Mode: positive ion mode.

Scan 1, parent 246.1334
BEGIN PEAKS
55.0545|6 <C4H7+>
57.0701|4 <C4H9+>
67.0542|5 <C5H7+>
69.0700|5 <C5H9+>
70.0650|12 <C4H8N+>
72.0808|6 <C4H10N+>
79.0540|6 <C6H7+>
81.0335|3 <C5H5O+>
81.0700|4 <C6H9+>
84.0441|3 <C4H6NO+>
84.0807|32 <C5H10N+>
86.0964|9 <C5H12N+>
91.0541|17 <C7H7+>
93.0700|4 <C7H9+>
94.0730|3
95.0855|5 <C7H11+>
96.0890|4
105.0698|12 <C8H9+>
106.0738|3
108.0884|3
113.0345|6
114.0378|10
119.0854|5 <C9H11+>
120.0806|6 <C8H10N+>
121.0650|17 <C8H9O+>
133.1009|12 <C10H13+>
138.0555|3
156.1016|11 <C8H14NO2+>
161.1336|4
172.0757|3
200.1069|5
205.0422|3
228.0657|4
228.1033|4
228.1225|21 <C11H18NO4+>
246.1338|100 <precursor>
END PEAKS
Best ion formula, uncertain: C11H20NO5+. Retention 0.2 min.

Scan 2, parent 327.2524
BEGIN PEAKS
55.0545|46 <C4H7+>
57.0336|26 <C3H5O+>
57.0701|95 <C4H9+>
67.0543|49 <C5H7+>
69.0699|69 <C5H9+>
70.0651|9
71.0855|39 <C5H11+>
79.0542|31 <C6H7+>
81.0698|94 <C6H9+>
83.0854|46 <C6H11+>
85.0645|17 <C5H9O+>
85.1011|21 <C6H13+>
91.0541|26 <C7H7+>
93.0697|36 <C7H9+>
95.0855|100 <C7H11+>
97.0648|8 <C6H9O+>
97.1011|34 <C7H13+>
99.0801|7 <C6H11O+>
105.0695|9 <C8H9+>
107.0852|17 <C8H11+>
109.1011|49 <C8H13+>
119.0852|18 <C9H11+>
121.1011|27 <C9H13+>
123.0807|8 <C8H11O+>
123.1163|17 <C9H15+>
133.1008|9 <C10H13+>
135.1164|22 <C10H15+>
137.1327|7 <C10H17+>
147.1165|10 <C11H15+>
159.1159|7 <C12H15+>
225.2218|10 <C15H29O+>
235.2061|8 <C16H27O+>
271.2267|16 <C16H31O3+>
277.2170|9
295.2258|7 <C18H31O3+>
327.2550|47 <precursor>
END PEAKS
Likely formula C19H34O4 ([M+H]+, ion C19H35O4+). Retention 0.2 min.

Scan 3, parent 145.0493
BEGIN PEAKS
53.0390|11 <C4H5+>
55.0181|8 <C3H3O+>
55.0545|4
57.0338|8 <C3H5O+>
61.0286|2
69.0335|14 <C4H5O+>
71.0492|33 <C4H7O+>
81.0335|20 <C5H5O+>
83.0127|5 <C4H3O2+>
85.0283|22 <C4H5O2+>
89.0597|3
97.0284|7 <C5H5O2+>
99.0440|100 <C5H7O2+>
109.0283|2
117.0698|4
127.0390|20 <C6H7O3+>
145.0495|21 <precursor>
END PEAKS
Composition C6H9O4+; not identified further. Retention 0.2 min.

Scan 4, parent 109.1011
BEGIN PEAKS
53.0389|24 <C4H5+>
55.0545|9 <C4H7+>
65.0385|3
67.0543|100 <C5H7+>
67.9349|14
69.0700|3
79.0541|9 <C6H7+>
81.0334|62
81.0698|31 <C6H9+>
82.0650|3
107.0853|3
109.1010|56 <precursor>
END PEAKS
Composition C8H13+; not identified further. Retention 0.2 min.

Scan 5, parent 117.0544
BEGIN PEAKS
53.0024|4
53.0389|13 <C4H5+>
55.0544|4 <C4H7+>
57.0337|17 <C3H5O+>
57.9350|12
59.0492|2 <C3H7O+>
61.0285|2 <C2H5O2+>
69.0335|70 <C4H5O+>
70.0650|4
71.0126|2
71.0491|100 <C4H7O+>
71.0684|13
72.0807|3
73.0284|20 <C3H5O2+>
74.9375|11
75.9252|2
75.9354|6
80.9450|9
81.0334|14 <C5H5O+>
89.0598|4
92.9481|3
98.9554|3
98.9613|3
99.0439|68 <C5H7O2+>
115.0541|2
117.0545|28 <precursor>
END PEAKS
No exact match. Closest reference: Monomethyl glutaric acid, COC(=O)CCCC(=O)O ([M+H-H2O]+ 129.0546), shifted by -12.0000 (-C). That gives C5H9O3+. The scaffold is a hypothesis. Retention 0.2 min.

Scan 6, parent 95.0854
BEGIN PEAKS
53.0389|5 <C4H5+>
55.0545|29 <C4H7+>
56.9649|4
65.0386|7 <C5H5+>
67.0543|100 <C5H7+>
68.0495|4
75.0095|3
80.0620|2
91.0542|3
93.0697|17
95.0854|95 <precursor>
END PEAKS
Composition C7H11+; not identified further. Retention 0.2 min.

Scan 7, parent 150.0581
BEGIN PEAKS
56.0497|100 <C3H6N+>
61.0108|49 <C2H5S+>
62.9818|8
74.0236|6 <C2H4NO2+>
74.0600|7 <C3H8NO+>
84.0443|3 <C4H6NO+>
85.0283|3 <C4H5O2+>
87.0262|12 <C4H7S+>
102.0549|24 <C4H8NO2+>
104.0527|77 <C4H10NS+>
120.0031|7
133.0316|56 <C5H9O2S+>
150.0584|11 <precursor>
END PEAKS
[M+H]+, C5H11NO2S, CSCCC(N)C(=O)O, Methionine [level 2]. Class: Organic acids and derivatives / Carboxylic acids and derivatives. Retention 0.3 min.

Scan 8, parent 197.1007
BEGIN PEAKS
56.9650|6
60.9577|3
70.0651|9
72.0806|4
82.0375|3
84.0443|3
84.0806|4
86.0963|5
134.0961|5
137.0685|36 <C5H10N2NaO+>
138.0525|50 <C5H9NNaO2+>
152.0692|4
162.0636|14
172.9520|4
179.0901|100 <C6H12N4NaO+>
180.0742|33 <C6H11N3NaO2+>
182.9960|3
197.1016|19 <precursor>
END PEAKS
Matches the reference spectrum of Arginine. Formula C6H14N4O2, ion [M+Na]+, structure N=C(N)NCCCC(N)C(=O)O. Class: Carboxylic acids and derivatives. Retention 0.3 min.

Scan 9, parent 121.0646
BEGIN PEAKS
53.0389|11 <C4H5+>
55.0181|1
57.0531|1
61.0397|2
75.0634|1
77.0385|4 <C6H5+>
81.0333|1
91.0541|38 <C7H7+>
93.0698|47 <C7H9+>
95.0490|18 <C6H7O+>
103.0541|51 <C8H7+>
104.0574|5
105.0446|3
121.0646|100 <precursor>
END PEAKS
Composition C8H9O+; not identified further. Retention 0.3 min.

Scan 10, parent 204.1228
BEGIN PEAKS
60.0809|13 <C3H10N+>
85.0283|100 <C4H5O2+>
144.1016|3
145.0494|8 <C6H9O4+>
204.1228|33 <precursor>
END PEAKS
Composition C9H18NO4+; not identified further. Class: Carboxylic acids and derivatives. Retention 0.4 min.

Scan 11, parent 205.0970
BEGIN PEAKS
60.0810|5
72.0808|10
85.0283|29
86.0316|21
88.0215|3
117.0697|2 <C9H9+>
118.0650|37 <C8H8N+ from *c1c[nH]c2ccccc12>
130.0650|3 <C9H8N+ indolylmethyl (quinolinium)>
132.0807|10 <C9H10N+ from *Cc1c[nH]c2ccccc12>
133.0344|3
142.0650|4 <C10H8N+>
143.0728|4
144.0806|20 <C10H10N+>
146.0600|89 <C9H8NO+>
159.0498|2
159.0915|10 <C10H11N2+ tryptophan immonium>
170.0598|7 <C11H8NO+>
188.0704|100 <C11H10NO2+>
205.0984|2 <precursor>
END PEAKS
C11H12N2O2, seen as [M+H]+. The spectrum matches Tryptophan, NC(Cc1c[nH]c2ccccc12)C(=O)O (MSI level 2). Belongs to Organoheterocyclic compounds / Indoles and derivatives. Retention 0.4 min.

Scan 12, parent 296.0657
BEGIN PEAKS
60.0810|3
71.0729|3
86.0963|24 <C5H12N+>
104.1068|100 <C5H14NO+ choline>
236.9922|36 <C5H11KO6P+ from *CCOP(=O)([O-])OCC(O)CO>
296.0655|61 <precursor>
END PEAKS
Best structure, with high confidence: Glycero-3-phosphocholine, C[N+](C)(C)CCOP(=O)([O-])OCC(O)CO (C8H20NO6P, [M+K]+). Class: Glycerophospholipids. Retention 0.4 min.
Possible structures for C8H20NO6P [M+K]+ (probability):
- Glycero-3-phosphocholine, C[N+](C)(C)CCOP(=O)([O-])OCC(O)CO 0.95
- something else 0.05

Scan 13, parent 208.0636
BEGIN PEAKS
56.0497|4 <C3H6N+>
58.0656|3
58.9952|55 <C2H3S+>
68.0498|3
70.0651|10 <C4H8N+>
72.0808|8 <C4H10N+>
76.0215|4
84.0442|4 <C4H6NO+>
84.0807|5 <C5H10N+>
85.0105|47 <C4H5S+>
86.0964|4
86.9898|25 <C3H3OS+>
98.0601|5 <C5H8NO+>
100.0215|10 <C4H6NS+>
102.0371|48 <C4H8NS+>
104.0704|45 <C4H10NO2+>
105.0004|20 <C3H5O2S+>
105.0697|4
112.0213|8 <C5H6NS+>
120.0805|7
131.0160|13 <C5H7O2S+>
134.0963|3
144.0652|9 <C6H10NO3+>
146.1174|3
148.0424|81 <C5H10NO2S+>
156.9745|5
160.0422|6 <C6H10NO2S+>
162.0579|100 <C6H12NO2S+>
162.0905|11
163.0612|3
172.0424|11 <C7H10NO2S+>
184.9689|4
185.0285|4
190.0858|4
190.1079|5
208.0631|36 <precursor>
END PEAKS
Likely formula C7H13NO4S ([M+H]+, ion C7H14NO4S+). Class: Carboxylic acids and derivatives. Retention 0.4 min.
Possible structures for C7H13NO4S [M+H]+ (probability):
- CC(CC(=O)O)NC(CS)C(=O)O (in silico) 0.21
- COC(=O)C(C)NC(CS)C(=O)O (in silico) 0.03
- something else 0.76

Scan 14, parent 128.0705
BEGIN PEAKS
53.0389|2
54.0421|2
55.0545|11 <C4H7+>
56.0497|3
57.0449|7
58.0653|3
65.0386|2
67.0417|4
70.0651|3
72.0445|2
80.0493|5 <C5H6N+>
81.0335|2
82.0367|2
82.0650|93 <C5H8N+>
83.0490|4
86.0599|13 <C4H8NO+>
98.0599|2
100.0755|15 <C5H10NO+>
110.0315|6
110.0599|21 <C6H8NO+>
111.0439|3
128.0703|100 <precursor>
END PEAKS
Composition C6H10NO2+; not identified further. Retention 0.5 min.

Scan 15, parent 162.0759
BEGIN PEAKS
56.0497|15 <C3H6N+>
60.0809|20
84.0443|100 <C4H6NO+>
85.0282|13 <C4H5O2+>
98.0598|2 <C5H8NO+>
102.0548|4 <C4H8NO2+>
102.0912|8
103.0388|25 <C4H7O3+>
116.0704|48 <C5H10NO2+>
130.0497|23 <C5H8NO3+>
144.0654|5 <C6H10NO3+>
145.0493|7 <C6H9O4+>
162.0758|9 <precursor>
END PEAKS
Formula C6H11NO4, ion [M+H]+. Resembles Glutamic acid gamma methyl ester (COC(=O)CCC(N)C(=O)O) but not peak for peak; possibly an isomer. Retention 0.5 min.

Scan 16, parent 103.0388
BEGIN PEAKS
51.0233|2
53.0389|18
57.0337|33 <C3H5O+>
60.0445|2
75.0440|3
77.0385|8
81.0334|2
84.9597|5
85.0283|86 <C4H5O2+>
86.0316|11
86.0600|5
86.0963|4
95.0490|36
103.0389|100 <precursor>
END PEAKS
Composition C4H7O3+; not identified further. May be an in-source fragment. Retention 0.5 min.

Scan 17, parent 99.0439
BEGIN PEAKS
53.0389|14 <C4H5+>
57.0337|6 <C3H5O+>
69.0335|100 <C4H5O+>
71.0491|35 <C4H7O+>
81.0334|10 <C5H5O+>
82.0139|3
99.0440|68 <precursor>
END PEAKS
Composition C5H7O2+; not identified further. Retention 0.6 min.

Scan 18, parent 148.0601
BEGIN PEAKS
56.0497|4 <C3H6N+>
74.0058|3
84.0443|100 <C4H6NO+>
85.0285|2 <C4H5O2+>
85.0839|4
88.0214|12
102.0549|23 <C4H8NO2+>
130.0497|17 <C5H8NO3+>
148.0606|5 <precursor>
END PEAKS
Neutral formula C5H9NO4 ([M+H]+); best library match glutamic acid, SMILES NC(CCC(=O)O)C(=O)O. Compound class: Organic acids and derivatives > Carboxylic acids and derivatives. Retention 0.6 min.

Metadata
Organism: Mus musculus
Mass spectrometer: Q Exactive
Study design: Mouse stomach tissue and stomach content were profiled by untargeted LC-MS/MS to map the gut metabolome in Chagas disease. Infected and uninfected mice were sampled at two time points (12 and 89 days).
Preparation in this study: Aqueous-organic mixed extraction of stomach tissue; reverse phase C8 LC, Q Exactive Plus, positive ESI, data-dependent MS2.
Sample: health: Chagas disease (infected); time: 89 days; method: C8 reverse phase, positive ESI, Q Exactive Plus, ddMS2; material: stomach tissue; stomach position: right
Project: Mice GIMap Stomach Positive
Accession: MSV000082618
